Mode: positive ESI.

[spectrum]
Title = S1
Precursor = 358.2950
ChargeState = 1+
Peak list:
- 55.0550=275 C4H7+
- 57.0343=293 C3H5O+
- 67.0549=552 C5H7+
- 69.0705=382 C5H9+
- 71.0498=307 C4H7O+
- 79.0548=575 C6H7+
- 81.0340=350
- 81.0704=1000 C6H9+
- 91.0547=340 C7H7+
- 93.0703=570 C7H9+
- 95.0496=302 C6H7O+
- 95.0860=337 C7H11+
- 99.0809=393 C6H11O+
- 105.0703=261 C8H9+
- 107.0858=353 C8H11+
- 109.0651=399 C7H9O+
- 121.1014=425 C9H13+
- 123.0806=399 C8H11O+
Assignment: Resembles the [M+NH4]+ spectrum of 14-hydroxy-14-(hydroxymethyl)-5,9-dimethyltetracyclo[11.2.1.0,.0,]hexadecane-5-carboxylic acid (CC1(C(=O)O)CCCC2(C)C3CCC4CC3(CCC12)CC4(O)CO, m/z 354.2639); the precursor differs by +H4. That gives C20H36O4 ([M+NH4]+). The scaffold is a hypothesis. Retention time: 379 s.

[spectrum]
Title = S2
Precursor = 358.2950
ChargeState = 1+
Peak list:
- 55.0550=285 C4H7+
- 67.0549=500 C5H7+
- 69.0705=335 C5H9+
- 71.0497=307 C4H7O+
- 79.0548=558 C6H7+
- 81.0341=359
- 81.0704=1000 C6H9+
- 91.0547=346 C7H7+
- 93.0704=550 C7H9+
- 95.0496=290 C6H7O+
- 95.0859=368 C7H11+
- 97.0653=293 C6H9O+
- 99.0808=409 C6H11O+
- 105.0702=288 C8H9+
- 107.0859=373 C8H11+
- 109.0651=386 C7H9O+
- 121.1014=422 C9H13+
- 123.0806=404 C8H11O+
Assignment: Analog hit: 14-hydroxy-14-(hydroxymethyl)-5,9-dimethyltetracyclo[11.2.1.0,.0,]hexadecane-5-carboxylic acid | CC1(C(=O)O)CCCC2(C)C3CCC4CC3(CCC12)CC4(O)CO | [M+NH4]+ | delta +4.0313 | +H4. So [M+NH4]+ of C20H36O4. The link is tentative. Retention time: 380 s.

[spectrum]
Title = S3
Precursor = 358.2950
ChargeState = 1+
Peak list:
- 55.0550=299 C4H7+
- 55.9352=366
- 67.0549=551 C5H7+
- 69.0705=323 C5H9+
- 79.0547=497 C6H7+
- 81.0340=338 C5H5O+
- 81.0704=1000 C6H9+
- 91.0546=293 C7H7+
- 93.0703=524 C7H9+
- 95.0860=523 C7H11+
- 105.0702=338 C8H9+
- 107.0858=475 C8H11+
- 121.1014=442 C9H13+
- 123.0806=705 C8H11O+
- 132.9958=310
- 257.0840=389
- 317.1058=303
- 335.1161=347
Assignment: Composition C20H40NO4+; not identified further. Estimated probability 0.97. Retention time: 381 s.

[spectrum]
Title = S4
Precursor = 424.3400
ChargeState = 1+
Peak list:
- 55.0550=78 C4H7+
- 57.0706=25
- 60.0815=150 C3H10N+
- 67.0549=31
- 69.0705=34
- 79.0544=24
- 81.0703=78 C6H9+
- 83.0858=24
- 84.0810=30
- 85.0289=1000 C4H5O2+
- 86.0969=107 C5H12N+
- 91.0547=23
- 95.0861=40 C7H11+
- 104.1072=31
- 124.9997=34
- 144.1018=29
- 184.0728=183
- 424.3420=656 C25H46NO4+ (precursor)
Assignment: Composition C25H46NO4+; not identified further. Class: Fatty Acyls. Estimated probability 0.99. Retention time: 386 s.

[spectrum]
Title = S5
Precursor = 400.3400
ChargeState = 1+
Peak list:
- 57.0706=34
- 60.0814=103 C3H10N+
- 81.0703=74 C6H9+
- 85.0289=1000 C4H5O2+
- 86.0968=75 C5H12N+
- 95.0857=33
- 116.9847=35
- 131.0005=109
- 140.9844=31
- 143.0004=37
- 174.9895=31
- 184.0732=151
- 185.0106=72
- 189.0055=119
- 203.0209=72
- 297.2979=103
- 341.1248=136
- 400.3430=467 C23H46NO4+ (precursor)
Assignment: acylcarnitine; CAR 16:0; C23H45NO4; [M+H]+. Retention time: 394 s.

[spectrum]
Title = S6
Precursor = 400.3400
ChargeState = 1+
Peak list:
- 55.0550=27
- 57.0341=23
- 57.0706=82 C4H9+
- 60.0815=95 C3H10N+
- 67.0549=43 C5H7+
- 69.0705=28
- 71.0861=77 C5H11+
- 81.0703=43 C6H9+
- 85.0289=1000 C4H5O2+
- 86.0967=81 C5H12N+
- 93.0701=22
- 95.0860=35
- 124.9998=23
- 184.0729=205
- 267.0402=21
- 283.2622=42 C18H35O2+ (C5H11NO2 lost)
- 341.2682=30
- 400.3415=537 C23H46NO4+ (precursor)
Assignment: Fragments are those of a acylcarnitine. Mass fits CAR 16:0, C23H45NO4, as [M+H]+. Retention time: 399 s.

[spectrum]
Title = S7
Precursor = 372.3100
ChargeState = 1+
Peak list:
- 55.0550=45 C4H7+
- 55.9351=47
- 57.0706=147 C4H9+
- 67.0549=49 C5H7+
- 69.0705=40 C5H9+
- 71.0862=68 C5H11+
- 81.0704=41 C6H9+
- 86.0968=45 C5H12N+
- 95.0861=64 C7H11+
- 132.9957=89
- 144.9956=54
- 155.0163=50
- 176.9855=42
- 184.0732=51
- 191.0016=40
- 219.0324=51
- 271.1000=127
- 283.2630=1000 C18H35O2+ (C3H7NO2 lost)
Assignment: Composition C21H42NO4+; not identified further. Estimated probability 0.98. Retention time: 400 s.

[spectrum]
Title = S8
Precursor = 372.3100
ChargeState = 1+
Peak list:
- 55.0549=41 C4H7+
- 55.9351=33
- 57.0706=141 C4H9+
- 67.0548=47 C5H7+
- 69.0705=38
- 71.0861=76 C5H11+
- 73.0289=31
- 81.0704=63 C6H9+
- 83.0860=34
- 85.1017=39
- 95.0860=60 C7H11+
- 132.9957=55
- 176.9855=33
- 184.0737=59
- 191.0006=33
- 271.1004=51
- 283.2631=1000 C18H35O2+ (C3H7NO2 lost)
- 349.1311=34
Assignment: Composition C21H42NO4+; not identified further. Estimated probability 0.98. Retention time: 401 s.

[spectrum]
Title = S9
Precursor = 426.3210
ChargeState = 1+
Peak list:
- 55.0552=67 C4H7+
- 57.0706=77 C4H9+
- 59.0499=119 C3H7O+
- 60.0816=195 C3H10N+
- 67.0549=59 C5H7+
- 69.0707=78 C5H9+
- 74.0432=55
- 74.0471=49
- 81.0704=111 C6H9+
- 85.0289=575 C4H5O2+
- 86.0969=577 C5H12N+
- 89.0600=62
- 93.0704=63 C7H9+
- 95.0857=56 C7H11+
- 104.1075=267 C5H14NO+
- 125.0001=277
- 184.0734=1000
- 345.2122=58
Assignment: Lipid: CAR 17:2;O (C24H43NO5, [M+H]+). Retention time: 402 s.

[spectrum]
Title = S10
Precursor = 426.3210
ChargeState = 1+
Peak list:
- 55.0550=20
- 57.0341=22
- 57.0706=26
- 59.0499=41 C3H7O+
- 60.0815=157 C3H10N+
- 67.0548=45 C5H7+
- 69.0704=43 C5H9+
- 71.0861=24
- 81.0704=24
- 83.0860=21
- 85.0289=1000 C4H5O2+
- 86.0969=116 C5H12N+
- 95.0859=27
- 104.1071=64 C5H14NO+
- 124.9999=62
- 184.0735=294
- 367.2848=21
Assignment: Lipid: CAR 17:2;O (C24H43NO5, [M+H]+). Retention time: 404 s.

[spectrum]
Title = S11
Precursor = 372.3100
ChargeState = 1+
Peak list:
- 57.0706=171 C4H9+
- 67.0548=106 C5H7+
- 69.0704=92 C5H9+
- 71.0863=44 C5H11+
- 79.0547=70 C6H7+
- 81.0703=102 C6H9+
- 93.0702=104 C7H9+
- 95.0859=94 C7H11+
- 132.9956=75
- 184.0730=112
- 191.0007=101
- 261.0793=77
- 277.2153=46 C18H29O2+ (C3H13NO2 lost)
- 283.2630=1000 C18H35O2+ (C3H7NO2 lost)
- 287.2007=80
- 305.2104=44
- 331.1222=97
- 349.1311=142
Assignment: Composition C21H42NO4+; not identified further. Estimated probability 0.98. Retention time: 404 s.

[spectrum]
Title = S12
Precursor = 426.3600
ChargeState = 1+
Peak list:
- 57.0342=45 C3H5O+
- 57.0706=23
- 59.0499=36
- 60.0816=123 C3H10N+
- 67.0549=22
- 69.0704=55 C5H9+
- 81.0705=34
- 85.0289=1000 C4H5O2+
- 86.0968=126 C5H12N+
- 95.0860=23
- 104.1074=51 C5H14NO+
- 125.0000=54
- 144.1018=43 C7H14NO2+
- 184.0735=254
- 426.3575=547 C25H48NO4+ (precursor)
Assignment: CAR 18:1, C25H47NO4, [M+H]+; acylcarnitine by its class-specific fragments. Double-bond position and branching are not determined. Retention time: 404 s.

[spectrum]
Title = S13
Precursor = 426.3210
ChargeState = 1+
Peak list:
- 57.0707=89 C4H9+
- 59.0500=33
- 60.0814=161 C3H10N+
- 67.0548=47 C5H7+
- 69.0707=38
- 81.0704=55 C6H9+
- 85.0289=1000 C4H5O2+
- 86.0970=225 C5H12N+
- 89.0601=26
- 93.0705=37
- 95.0863=51 C7H11+
- 104.1074=136 C5H14NO+
- 121.1016=26
- 125.0000=113
- 137.0452=35
- 184.0734=539
- 345.2104=29
- 367.0999=26
Assignment: Level 3: CAR 17:2;O | C24H43NO5 | [M+H]+. Retention time: 405 s.

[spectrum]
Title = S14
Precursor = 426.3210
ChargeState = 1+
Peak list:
- 55.0549=68 C4H7+
- 55.9352=52
- 57.0341=49 C3H5O+
- 57.0707=75 C4H9+
- 59.0499=96 C3H7O+
- 60.0816=97 C3H10N+
- 67.0549=74 C5H7+
- 69.0706=50 C5H9+
- 71.0861=56 C5H11+
- 85.0290=644 C4H5O2+
- 86.0969=550 C5H12N+
- 93.0703=56 C7H9+
- 104.1073=93 C5H14NO+
- 125.0000=289
- 184.0733=1000
- 185.0765=64
- 186.1482=52 C10H20NO2+
- 345.2099=89
Assignment: Lipid: CAR 17:2;O (C24H43NO5, [M+H]+). The places of the oxygens and of any double bond are not determined. Retention time: 406 s.

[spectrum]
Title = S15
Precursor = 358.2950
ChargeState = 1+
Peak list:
- 55.0550=639 C4H7+
- 57.0707=571 C4H9+
- 67.0549=669 C5H7+
- 69.0706=754 C5H9+
- 79.0548=487 C6H7+
- 81.0704=1000 C6H9+
- 83.0860=847 C6H11+
- 91.0546=464 C7H7+
- 93.0704=415 C7H9+
- 95.0861=700 C7H11+
- 97.1017=761 C7H13+
- 105.0704=446 C8H9+
- 107.0859=497 C8H11+
- 109.1015=396 C8H13+
- 121.1011=381 C9H13+
- 133.1013=471 C10H13+
- 245.2262=600 C18H29+ (C2H11NO4 lost)
- 263.2364=836 C18H31O+ (C2H9NO3 lost)
Assignment: Composition C20H40NO4+; not identified further. Estimated probability 0.98. Retention time: 412 s.

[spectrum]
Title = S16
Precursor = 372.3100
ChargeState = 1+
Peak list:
- 57.0706=315 C4H9+
- 67.0550=85 C5H7+
- 69.0706=60 C5H9+
- 71.0861=87 C5H11+
- 73.0289=68 C3H5O2+
- 74.0242=255 C2H4NO2+
- 81.0704=176 C6H9+
- 83.0859=63 C6H11+
- 85.1018=55 C6H13+
- 88.0397=470 C3H6NO2+
- 88.0766=58 C4H10NO+
- 91.0545=65 C7H7+
- 95.0859=245 C7H11+
- 116.0342=159 C4H6NO3+
- 134.0449=1000 C4H8NO4+
- 236.1275=48
- 283.2649=302 C18H35O2+ (C3H7NO2 lost)
- 356.2130=163
Assignment: Composition C21H42NO4+; not identified further. Class: Carboxylic acids and derivatives. Estimated probability 0.96. Retention time: 438 s.

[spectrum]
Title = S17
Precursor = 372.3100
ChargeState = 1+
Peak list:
- 57.0706=294 C4H9+
- 67.0549=189 C5H7+
- 69.0704=197 C5H9+
- 71.0861=84 C5H11+
- 74.0243=360 C2H4NO2+
- 81.0703=256 C6H9+
- 83.0861=75 C6H11+
- 85.1015=73 C6H13+
- 86.0968=77 C5H12N+
- 88.0397=529 C3H6NO2+
- 93.0702=72 C7H9+
- 95.0858=265 C7H11+
- 116.0343=80 C4H6NO3+
- 134.0450=1000 C4H8NO4+
- 184.0733=185
- 273.1837=66
- 283.2635=479 C18H35O2+ (C3H7NO2 lost)
- 356.2112=97
Assignment: Composition C21H42NO4+; not identified further. Class: Carboxylic acids and derivatives. Estimated probability 0.96. Retention time: 440 s.

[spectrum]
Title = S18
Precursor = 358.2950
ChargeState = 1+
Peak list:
- 55.0550=155 C4H7+
- 56.0502=191 C3H6N+
- 57.0706=250 C4H9+
- 67.0549=127 C5H7+
- 74.0607=817 C3H8NO+
- 81.0704=175 C6H9+
- 83.0863=181 C6H11+
- 86.0968=178 C5H12N+
- 95.0493=125 C6H7O+
- 95.0860=220 C7H11+
- 102.0552=628 C4H8NO2+
- 104.1068=142 C5H14NO+
- 115.9641=184
- 116.9624=123
- 117.9597=519
- 120.0657=1000 C4H10NO3+
- 184.0734=239
- 342.1962=217
Assignment: Composition C20H40NO4+; not identified further. Class: Carboxylic acids and derivatives. Estimated probability 1.00. Retention time: 449 s.

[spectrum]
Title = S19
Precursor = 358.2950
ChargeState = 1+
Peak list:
- 56.0502=166 C3H6N+
- 57.0706=153 C4H9+
- 67.0548=133 C5H7+
- 69.0706=181 C5H9+
- 71.0861=113 C5H11+
- 74.0606=578 C3H8NO+
- 76.9334=113
- 79.0550=100
- 81.0704=192 C6H9+
- 93.0705=105
- 95.0858=197 C7H11+
- 102.0553=552 C4H8NO2+
- 107.0860=129
- 115.9641=150
- 117.9595=151
- 120.0658=1000 C4H10NO3+
- 184.0734=404
- 342.1962=455
Assignment: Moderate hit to Thr-C16:0, CCCCCCCCCCCCCCCC(=O)NC(C(=O)O)C(C)O; C20H39NO4 as [M+H]+. The formula is firmer than the structure. The isomer CCCCCCCCCCCCCCCC(=O)NC(CCO)C(=O)O fits about as well. Retention time: 450 s.

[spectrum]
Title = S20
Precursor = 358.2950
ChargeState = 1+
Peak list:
- 54.0574=107
- 55.0549=126 C4H7+
- 56.0502=178 C3H6N+
- 57.0705=177 C4H9+
- 69.0704=132 C5H9+
- 69.8895=107
- 74.0607=599 C3H8NO+
- 81.0704=137 C6H9+
- 93.0705=176 C7H9+
- 95.0859=120 C7H11+
- 102.0554=511 C4H8NO2+
- 120.0656=1000 C4H10NO3+
- 184.0735=176
- 234.2065=107 C12H28NO3+ (C8H12O lost)
- 315.3533=120
- 342.1962=598
- 355.9644=95
Assignment: Composition C20H40NO4+; not identified further. Class: Carboxylic acids and derivatives. Estimated probability 1.00. Retention time: 451 s.

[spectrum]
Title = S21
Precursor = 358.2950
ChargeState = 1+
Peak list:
- 53.0696=221
- 57.0377=250
- 57.0708=350 C4H9+
- 67.0548=232 C5H7+
- 69.0703=279 C5H9+
- 74.0606=472 C3H8NO+
- 81.0704=285 C6H9+
- 85.1017=233 C6H13+
- 102.0552=536 C4H8NO2+
- 115.9638=242
- 120.0659=1000 C4H10NO3+
- 160.1264=199
- 204.9697=246
- 210.9762=242
- 299.2539=231
- 313.1845=210
- 342.1960=466
Assignment: Composition C20H40NO4+; not identified further. Class: Carboxylic acids and derivatives. Estimated probability 0.99. Retention time: 453 s.

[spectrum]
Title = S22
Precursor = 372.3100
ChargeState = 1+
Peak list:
- 55.0549=545 C4H7+
- 57.0707=387 C4H9+
- 67.0548=616 C5H7+
- 69.0704=950 C5H9+
- 79.0550=306 C6H7+
- 81.0704=1000 C6H9+
- 83.0860=465 C6H11+
- 93.0703=454 C7H9+
- 95.0858=912 C7H11+
- 97.1016=396 C7H13+
- 107.0857=354 C8H11+
- 109.1015=504 C8H13+
- 121.1014=421 C9H13+
- 147.1168=322 C11H15+
- 245.2268=490 C18H29+ (C3H13NO4 lost)
- 263.2365=719 C18H31O+ (C3H11NO3 lost)
- 283.2639=465 C18H35O2+ (C3H7NO2 lost)
- 323.2211=398
Assignment: [M+NH4]+ of MG 18:2, C21H38O4. Estimated probability 0.95. Retention time: 453 s.

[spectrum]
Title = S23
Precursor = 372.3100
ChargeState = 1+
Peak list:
- 55.0550=584 C4H7+
- 57.0707=351 C4H9+
- 67.0549=761 C5H7+
- 69.0705=859 C5H9+
- 81.0704=1000 C6H9+
- 83.0859=572 C6H11+
- 93.0703=553 C7H9+
- 95.0860=886 C7H11+
- 97.1015=500 C7H13+
- 107.0858=362 C8H11+
- 109.1015=479 C8H13+
- 121.1013=488 C9H13+
- 133.1012=378 C10H13+
- 135.1166=339 C10H15+
- 147.1166=270 C11H15+
- 245.2266=698 C18H29+ (C3H13NO4 lost)
- 263.2367=974 C18H31O+ (C3H11NO3 lost)
- 295.2619=316 C19H35O2+ (C2H7NO2 lost)
Assignment: Composition C21H42NO4+; not identified further. Estimated probability 1.00. Retention time: 454 s.

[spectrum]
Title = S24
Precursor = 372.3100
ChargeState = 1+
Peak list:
- 55.0550=308 C4H7+
- 57.0706=271 C4H9+
- 67.0549=429 C5H7+
- 69.0705=548 C5H9+
- 81.0704=666 C6H9+
- 83.0860=405 C6H11+
- 91.0545=204 C7H7+
- 93.0705=250 C7H9+
- 95.0860=567 C7H11+
- 97.1015=382 C7H13+
- 107.0860=222 C8H11+
- 109.1014=340 C8H13+
- 119.0856=228 C9H11+
- 121.1012=271 C9H13+
- 133.1009=210 C10H13+
- 147.1168=204 C11H15+
- 245.2257=533 C18H29+ (C3H13NO4 lost)
- 263.2368=1000 C18H31O+ (C3H11NO3 lost)
Assignment: Composition C21H42NO4+; not identified further. Estimated probability 1.00. Retention time: 455 s.

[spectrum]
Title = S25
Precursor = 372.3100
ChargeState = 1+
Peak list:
- 55.0550=367 C4H7+
- 57.0706=240 C4H9+
- 67.0549=563 C5H7+
- 69.0706=707 C5H9+
- 81.0704=788 C6H9+
- 83.0860=527 C6H11+
- 91.0546=209 C7H7+
- 93.0704=314 C7H9+
- 95.0860=699 C7H11+
- 97.1016=384 C7H13+
- 107.0858=249 C8H11+
- 109.1013=345 C8H13+
- 119.0853=210 C9H11+
- 121.1012=287 C9H13+
- 133.1015=290 C10H13+
- 147.1166=188 C11H15+
- 245.2266=774 C18H29+ (C3H13NO4 lost)
- 263.2372=1000 C18H31O+ (C3H11NO3 lost)
Assignment: Composition C21H42NO4+; not identified further. Estimated probability 1.00. Retention time: 456 s.

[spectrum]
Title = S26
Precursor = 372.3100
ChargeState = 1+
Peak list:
- 55.0550=538 C4H7+
- 57.0707=444 C4H9+
- 67.0548=628 C5H7+
- 69.0705=691 C5H9+
- 79.0549=307 C6H7+
- 81.0704=1000 C6H9+
- 83.0861=542 C6H11+
- 86.0968=380
- 93.0703=528 C7H9+
- 95.0859=810 C7H11+
- 97.1016=449 C7H13+
- 107.0860=406 C8H11+
- 109.1013=438 C8H13+
- 121.1012=300 C9H13+
- 245.2271=507 C18H29+ (C3H13NO4 lost)
- 263.2370=989 C18H31O+ (C3H11NO3 lost)
- 283.2628=644 C18H35O2+ (C3H7NO2 lost)
- 295.2634=290 C19H35O2+ (C2H7NO2 lost)
Assignment: Composition C21H42NO4+; not identified further. Estimated probability 1.00. Retention time: 458 s.

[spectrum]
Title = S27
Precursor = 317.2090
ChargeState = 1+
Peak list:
- 57.0708=408 C4H9+
- 67.0550=552 C5H7+
- 79.0548=550 C6H7+
- 81.0704=815 C6H9+
- 91.0547=1000 C7H7+
- 93.0703=659 C7H9+
- 95.0861=608 C7H11+
- 105.0700=972 C8H9+
- 119.0861=399 C9H11+ (C11H18O3 lost)
- 131.0857=867 C10H11+ (C10H18O3 lost)
- 133.1011=373 C10H13+ (C10H16O3 lost)
- 145.1013=470 C11H13+ (C9H16O3 lost)
- 159.1168=420 C12H15+ (C8H14O3 lost)
- 169.1015=541 C13H13+ (C7H16O3 lost)
- 183.1168=447 C14H15+ (C6H14O3 lost)
- 267.2114=253
- 285.2204=922
- 317.2094=474 C20H29O3+ (precursor)
Assignment: Tentative composition C20H29O3+. Estimated probability 0.81. Retention time: 461 s.

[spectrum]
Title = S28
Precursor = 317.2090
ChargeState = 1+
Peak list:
- 67.0549=504 C5H7+
- 79.0547=289 C6H7+
- 81.0704=480 C6H9+
- 91.0546=1000 C7H7+
- 93.0703=374 C7H9+
- 95.0859=311 C7H11+
- 105.0702=698 C8H9+
- 117.0701=580 C9H9+
- 119.0858=374 C9H11+ (C11H18O3 lost)
- 129.0700=409 C10H9+ (C10H20O3 lost)
- 131.0856=704 C10H11+ (C10H18O3 lost)
- 141.0699=444 C11H9+ (C9H20O3 lost)
- 145.1011=517 C11H13+ (C9H16O3 lost)
- 159.1169=241 C12H15+ (C8H14O3 lost)
- 169.1011=465 C13H13+ (C7H16O3 lost)
- 183.1171=263 C14H15+ (C6H14O3 lost)
- 267.2106=381
- 285.2210=707
Assignment: Tentative composition C20H29O3+. Estimated probability 0.81. Retention time: 462 s.

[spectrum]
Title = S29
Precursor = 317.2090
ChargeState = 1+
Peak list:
- 67.0549=467 C5H7+
- 79.0548=280 C6H7+
- 81.0704=415 C6H9+
- 91.0546=1000 C7H7+
- 93.0704=295 C7H9+
- 95.0860=234 C7H11+
- 105.0702=608 C8H9+
- 117.0700=448 C9H9+
- 119.0857=356 C9H11+ (C11H18O3 lost)
- 129.0699=378 C10H9+ (C10H20O3 lost)
- 131.0856=625 C10H11+ (C10H18O3 lost)
- 141.0698=330 C11H9+ (C9H20O3 lost)
- 145.1012=477 C11H13+ (C9H16O3 lost)
- 159.1167=267 C12H15+ (C8H14O3 lost)
- 169.1012=476 C13H13+ (C7H16O3 lost)
- 183.1169=254 C14H15+ (C6H14O3 lost)
- 267.2107=410
- 285.2212=697
Assignment: Tentative composition C20H29O3+. Estimated probability 0.81. Retention time: 463 s.

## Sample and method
Organism or sample type: Papio
Acquired on: Q Exactive
Preparation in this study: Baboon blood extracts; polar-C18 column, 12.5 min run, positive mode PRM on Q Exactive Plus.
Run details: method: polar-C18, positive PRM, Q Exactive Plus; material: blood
Title: Massive UTEP BB Pos PRM 04192019
MassIVE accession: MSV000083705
